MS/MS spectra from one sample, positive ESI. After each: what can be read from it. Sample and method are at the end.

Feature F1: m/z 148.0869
# MINOR, <15%
66.0344 [C4H4N+ (C4H6N2 lost)] / 80.0500 [C5H6N+ (C3H4N2 lost)] / 105.0701 / 108.0685 [C6H8N2+•] / 111.0792 / 121.0761 [C7H9N2+ (HCN lost)] / 125.0710
# MODERATE, 15-50%
107.0606 [C6H7N2+ (C2H3N lost)]
# MAJOR, >50%
148.0867 [precursor]
Annotation: Composition C8H10N3+; not identified further. RT 9.9 min.

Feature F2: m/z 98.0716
# MINOR, <15%
54.0345 [C3H4N+ (CH4N2 lost)] / 55.0549 / 56.0502 [C3H6N+ (CH2N2 lost)] / 57.0454 [C2H5N2+ (C2H3N lost)] / 57.0535 / 70.0657 / 71.0608 [C3H7N2+ (HCN lost)] / 71.0690 / 81.0452 [C4H5N2+ (NH3 lost)]
# MAJOR, >50%
98.0716 [precursor]
Annotation: Composition C4H8N3+; not identified further. RT 9.9 min.

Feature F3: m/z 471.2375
# MINOR, <15%
55.0550 / 121.0648 / 149.0596 [C9H9O2+] / 159.0803 [C11H11O+] / 309.1322 [C16H21O6+ (C11H14O lost)]
# MODERATE, 15-50%
83.0496 [C5H7O+] / 147.0802 [C10H11O+]
# MAJOR, >50%
107.0493 [C7H7O+] / 163.1115 [C11H15O+] / 471.2372 [precursor]
Annotation: Composition C27H35O7+; not identified further. RT 9.5 min.

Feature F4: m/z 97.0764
# MINOR, <15%
54.0345 [C3H4N+ (C2H5N lost)] / 57.0580 / 68.0500 [C4H6N+ (CH3N lost)] / 69.0452 / 80.0499 [C5H6N+ (NH3 lost)] / 82.0530
# MODERATE, 15-50%
56.0502 [C3H6N+ (C2H3N lost)] / 70.0657 [C4H8N+ (HCN lost)]
# MAJOR, >50%
97.0763 [precursor]
Annotation: Composition C5H9N2+; not identified further. RT 9.7 min.

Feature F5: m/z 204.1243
# MINOR, <15%
54.0346 [C3H4N+ (C7H10N4 lost)] / 56.0502 [C3H6N+ (C7H8N4 lost)] / 68.0500 [C4H6N+ (C6H8N4 lost)] / 80.0500 [C5H6N+ (C5H8N4 lost)] / 81.0084 / 83.0608 [C4H7N2+ (C6H7N3 lost)] / 93.0455 [C5H5N2+ (C5H9N3 lost)] / 94.0656 [C6H8N+ (C4H6N4 lost)] / 95.0606 [C5H7N2+ (C5H7N3 lost)] / 97.0761 [C5H9N2+ (C5H5N3 lost)] / 107.0602 [C6H7N2+ (C4H7N3 lost)] / 109.0763 [C6H9N2+ (C4H5N3 lost)] / 110.0714 [C5H8N3+ (C5H6N2 lost)] / 111.0790 / 120.0557 [C6H6N3+ (C4H8N2 lost)] / 121.0765 [C7H9N2+ (C3H5N3 lost)] / 123.0788 [C6H9N3+•] / 124.0866 [C6H10N3+ (C4H4N2 lost)] / 134.0711 [C7H8N3+ (C3H6N2 lost)] / 146.0712 [C8H8N3+ (C2H6N2 lost)] / 148.0861 / 149.0818 [C7H9N4+ (C3H5N lost)] / 162.0899 [C8H10N4+•] / 162.9063 / 163.0620 / 164.1053 / 176.0930 [C8H10N5+ (C2H4 lost)] / 177.1137
# MODERATE, 15-50%
81.0451 [C4H5N2+ (C6H9N3 lost)] / 122.0712 [C6H8N3+ (C4H6N2 lost)] / 136.0865 [C7H10N3+ (C3H4N2 lost)] / 161.0819 [C8H9N4+ (C2H5N lost)] / 162.1024 [C9H12N3+ (CH2N2 lost)] / 163.0977 [C8H11N4+ (C2H3N lost)] / 187.0971 [C10H11N4+ (NH3 lost)]
# MAJOR, >50%
204.1244 [precursor]
Annotation: Composition C10H14N5+; not identified further. RT 9.8 min.

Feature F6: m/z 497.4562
# MINOR, <15%
57.0342 [C3H5O+] / 67.0549 [C5H7+] / 75.0444 / 79.0547 [C6H7+] / 85.1016 [C6H13+] / 93.0704 [C7H9+] / 97.0651 [C6H9O+] / 106.0456 / 107.0859 [C8H11+] / 109.1012 [C8H13+] / 111.1170 [C8H15+] / 115.0762 / 121.1012 [C9H13+] / 123.1166 [C9H15+] / 125.0962 / 132.0432 / 135.1167 [C10H15+] / 139.1120 [C9H15O+] / 149.1327 [C11H17+] / 153.1275 [C10H17O+] / 163.1480 [C12H19+] / 167.1431 [C11H19O+] / 191.1796 / 387.3975 [C28H51+ (C3H10O4 lost)] / 405.4072 / 447.5428 / 479.4461 [C31H59O3+ (H2O lost)]
# MODERATE, 15-50%
55.0550 [C4H7+] / 57.0706 [C4H9+] / 69.0704 [C5H9+] / 71.0861 [C5H11+] / 81.0703 [C6H9+] / 83.0859 [C6H11+] / 95.0858 [C7H11+] / 97.1015 [C7H13+]
# MAJOR, >50%
497.4563 [precursor]
Annotation: Composition C31H61O4+; not identified further. RT 9.6 min.

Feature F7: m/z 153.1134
# MINOR, <15%
56.0501 / 58.0658 / 59.0610 [C2H7N2+ (C5H6N2 lost)] / 68.0500 [C4H6N+ (C3H7N3 lost)] / 69.0453 [C3H5N2+ (C4H8N2 lost)] / 71.0609 [C3H7N2+ (C4H6N2 lost)] / 72.0813 [C4H10N+ (C3H3N3 lost)] / 83.0608 [C4H7N2+ (C3H6N2 lost)] / 84.0811 / 89.0024 / 97.0763 / 98.0716 / 109.0761 [C6H9N2+ (CH4N2 lost)] / 111.0679 / 112.0182 / 125.0822 / 126.1024 [C6H12N3+ (HCN lost)]
# MODERATE, 15-50%
70.0657 [C4H8N+ (C3H5N3 lost)] / 85.0764 [C4H9N2+ (C3H4N2 lost)] / 95.0607 [C5H7N2+ (C2H6N2 lost)] / 110.0714 [C5H8N3+ (C2H5N lost)] / 111.0796 / 111.0917 [C6H11N2+ (CH2N2 lost)] / 136.0867 [C7H10N3+ (NH3 lost)]
# MAJOR, >50%
112.0870 [C5H10N3+ (C2H3N lost)] / 153.1131 [precursor]
Annotation: Composition C7H13N4+; not identified further. RT 9.8 min.

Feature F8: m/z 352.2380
# MINOR, <15%
92.0500 [C6H6N+] / 107.0605 [C6H7N2+] / 212.0816 [C12H10N3O+ (C10H20 lost)] / 252.1126 [C15H14N3O+ (C7H16 lost)]
# MODERATE, 15-50%
71.0861 [C5H11+] / 282.1594 [C17H20N3O+ (C5H10 lost)]
# MAJOR, >50%
352.2375 [precursor]
Annotation: Level 2: C22H29N3O | [M+H]+ | CCC(C)(C)c1cc(-n2nc3ccccc3n2)c(O)c(C(C)(C)CC)c1. RT 9.6 min.

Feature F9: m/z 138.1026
# MINOR, <15%
54.0345 [C3H4N+ (C4H8N2 lost)] / 58.0657 [C3H8N+ (C4H4N2 lost)] / 68.0500 [C4H6N+ (C3H6N2 lost)] / 69.0453 [C3H5N2+ (C4H7N lost)] / 70.0293 / 70.0658 [C4H8N+ (C3H4N2 lost)] / 80.0500 [C5H6N+ (C2H6N2 lost)] / 81.0453 [C4H5N2+ (C3H7N lost)] / 81.0577 / 82.0655 [C5H8N+ (C2H4N2 lost)] / 83.0608 [C4H7N2+ (C3H5N lost)] / 84.0559 / 93.0450 / 94.0654 [C6H8N+ (CH4N2 lost)] / 95.0606 [C5H7N2+ (C2H5N lost)] / 96.0559 [C4H6N3+ (C3H6 lost)] / 96.0685 / 96.0812 [C6H10N+ (CH2N2 lost)] / 97.0399 / 98.0841 / 110.0715 [C5H8N3+ (C2H4 lost)] / 111.0551 / 111.0919 [C6H11N2+ (HCN lost)] / 120.0555
# MODERATE, 15-50%
56.0502 [C3H6N+ (C4H6N2 lost)] / 97.0763 [C5H9N2+ (C2H3N lost)] / 121.0760 [C7H9N2+ (NH3 lost)]
# MAJOR, >50%
138.1024 [precursor]
Annotation: Composition C7H12N3+; not identified further. RT 9.6 min.

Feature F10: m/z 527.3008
# MINOR, <15%
83.0496 [C5H7O+] / 107.0493 [C7H7O+] / 149.0595 [C9H9O2+] / 365.1944
# MODERATE, 15-50%
147.0803 [C10H11O+] / 527.2998 [precursor]
# MAJOR, >50%
163.1115 [C11H15O+]
Annotation: The ion is best explained as C31H43O7+. RT 9.5 min.

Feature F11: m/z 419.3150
# MODERATE, 15-50%
57.0705 [C4H9+] / 85.1016 [C6H13+]
# MAJOR, >50%
71.0861 [C5H11+] / 149.0232 [C8H5O3+]
Annotation: Formula C26H42O4 ([M+H]+), rings plus double bonds: 6. No structure assigned. RT 9.6 min.

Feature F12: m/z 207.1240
# MINOR, <15%
56.0502 / 59.0498 / 66.0345 [C4H4N+ (C6H11N3O lost)] / 84.0448 [C4H6NO+ (C6H9N3 lost)] / 97.0760 / 107.0606 [C6H7N2+ (C4H8N2O lost)] / 111.0918 [C6H11N2+ (C4H4N2O lost)] / 116.9715 / 122.0713 [C6H8N3+ (C4H7NO lost)] / 125.0705 / 133.9740 / 136.0873 / 137.0815 [C6H9N4+ (C4H6O lost)] / 156.9905 / 164.1171 / 179.0927
# MODERATE, 15-50%
73.0653 [C4H9O+ (C6H6N4 lost)] / 83.0608 [C4H7N2+ (C6H8N2O lost)] / 115.9642 / 124.0871 [C6H10N3+ (C4H5NO lost)] / 148.0866 [C8H10N3+ (C2H5NO lost)] / 166.0973 [C8H12N3O+ (C2H3N lost)] / 207.1233 [precursor]
# MAJOR, >50%
165.1132 [C8H13N4+ (C2H2O lost)]
Annotation: Ion C10H15N4O+, likely [M+H]+ of C10H14N4O; structure open. RT 9.7 min.

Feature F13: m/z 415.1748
# MINOR, <15%
159.0803
# MODERATE, 15-50%
83.0496 [C5H7O+] / 415.1744 [precursor]
# MAJOR, >50%
107.0493 [C7H7O+]
Annotation: Formula only (level 4): ion C23H27O7+; adduct uncertain. RT 9.5 min.

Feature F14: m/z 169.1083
# MINOR, <15%
55.0550 [C4H7+ (C3H6N4O lost)] / 56.0502 [C3H6N+ (C4H7N3O lost)] / 58.0658 [C3H8N+ (C4H5N3O lost)] / 68.0501 [C4H6N+ (C3H7N3O lost)] / 72.0814 [C4H10N+ (C3H3N3O lost)] / 73.0555 / 83.0608 / 84.0560 [C3H6N3+ (C4H7NO lost)] / 86.0606 [C4H8NO+ (C3H5N3 lost)] / 86.0968 [C5H12N+ (C2HN3O lost)] / 94.0653 / 97.0764 [C5H9N2+ (C2H4N2O lost)] / 98.0714 [C4H8N3+ (C3H5NO lost)] / 109.0762 [C6H9N2+ (CH4N2O lost)] / 112.0869 [C5H10N3+ (C2H3NO lost)] / 114.1027 [C5H12N3+ (C2HNO lost)] / 124.0872 / 125.0822 [C5H9N4+ (C2H4O lost)] / 125.1073 / 126.1031 [C6H12N3+ (HNCO lost)] / 127.0617 [C4H7N4O+ (C3H6 lost)] / 127.0979 [C5H11N4+ (C2H2O lost)]
# MODERATE, 15-50%
59.0610 [C2H7N2+ (C5H6N2O lost)] / 70.0658 [C4H8N+ (C3H5N3O lost)] / 84.0813 [C5H10N+ (C2H3N3O lost)] / 85.0765 [C4H9N2+ (C3H4N2O lost)] / 110.0715 [C5H8N3+ (C2H5NO lost)] / 128.1184 / 152.1181 / 169.1083 [precursor]
# MAJOR, >50%
111.0918 [C6H11N2+ (CH2N2O lost)]
Annotation: Composition C7H13N4O+; not identified further. RT 9.7 min.

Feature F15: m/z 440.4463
# MINOR, <15%
67.0547 [C5H7+] / 79.0546 [C6H7+] / 85.1015 [C6H13+] / 93.0701 [C7H9+] / 100.0758 [C5H10NO+] / 107.0855 [C8H11+] / 109.1015 [C8H13+] / 111.0801 [C7H11O+] / 111.1169 [C8H15+] / 114.0918 / 121.1012 [C9H13+] / 123.1168 [C9H15+] / 135.1166 [C10H15+] / 149.1326 [C11H17+] / 387.3984 [C28H51+ (2 H2O + NH3 lost)]
# MODERATE, 15-50%
55.0550 [C4H7+] / 57.0706 [C4H9+] / 69.0704 [C5H9+] / 71.0862 [C5H11+] / 81.0703 [C6H9+] / 83.0859 [C6H11+] / 95.0859 [C7H11+] / 97.1013 [C7H13+] / 405.4082 [C28H53O+ (H2O + NH3 lost)]
# MAJOR, >50%
422.4346 [C28H56NO+ (H2O lost)]
Annotation: Ion C28H58NO2+, likely [M+H]+ of C28H57NO2; structure open. RT 9.7 min.

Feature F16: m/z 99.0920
# MINOR, <15%
54.0345 / 57.0454 [C2H5N2+ (C3H6 lost)] / 67.0424 / 70.0657 / 71.0609 [C3H7N2+ (C2H4 lost)] / 81.0452
# MODERATE, 15-50%
58.0294 / 58.0658 [C3H8N+ (C2H3N lost)] / 72.0449 / 99.0920 [precursor]
# MAJOR, >50%
56.0502 [C3H6N+ (C2H5N lost)] / 82.0656 [C5H8N+ (NH3 lost)]
Annotation: Composition C5H11N2+; not identified further. RT 9.9 min.

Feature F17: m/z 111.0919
# MINOR, <15%
56.0502 / 68.0500 [C4H6N+ (C2H5N lost)] / 78.9995 / 83.0608 [C4H7N2+ (C2H4 lost)] / 84.0811 [C5H10N+ (HCN lost)] / 94.0655 [C6H8N+ (NH3 lost)] / 96.0685 / 97.0098
# MODERATE, 15-50%
70.0657 [C4H8N+ (C2H3N lost)] / 88.0046
# MAJOR, >50%
111.0918 [precursor]
Annotation: Composition C6H11N2+; not identified further. RT 9.6 min.

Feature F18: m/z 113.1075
# MINOR, <15%
54.0345 [C3H4N+ (C3H9N lost)] / 58.0658 / 60.0451 / 70.0657 [C4H8N+ (C2H5N lost)] / 86.0604 / 95.0607 / 96.0811 [C6H10N+ (NH3 lost)] / 113.1073 [precursor]
# MAJOR, >50%
83.0608 [C4H7N2+ (C2H6 lost)]
Annotation: Ion C6H13N2+, likely [M+H]+ of C6H12N2; structure open. RT 9.8 min.

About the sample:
Acquired on: Q Exactive Plus
Run details: setting: city: Collegeville; method: C18 reverse phase, positive mode, Q Exactive Plus; material: backyard soil; extract: methanol/dichloromethane/ethyl acetate/acetonitrile 1:1:1:1; state: PA
Study: Universtiy of Oklahoma USA soils 2019
Tags: soil, citizen science
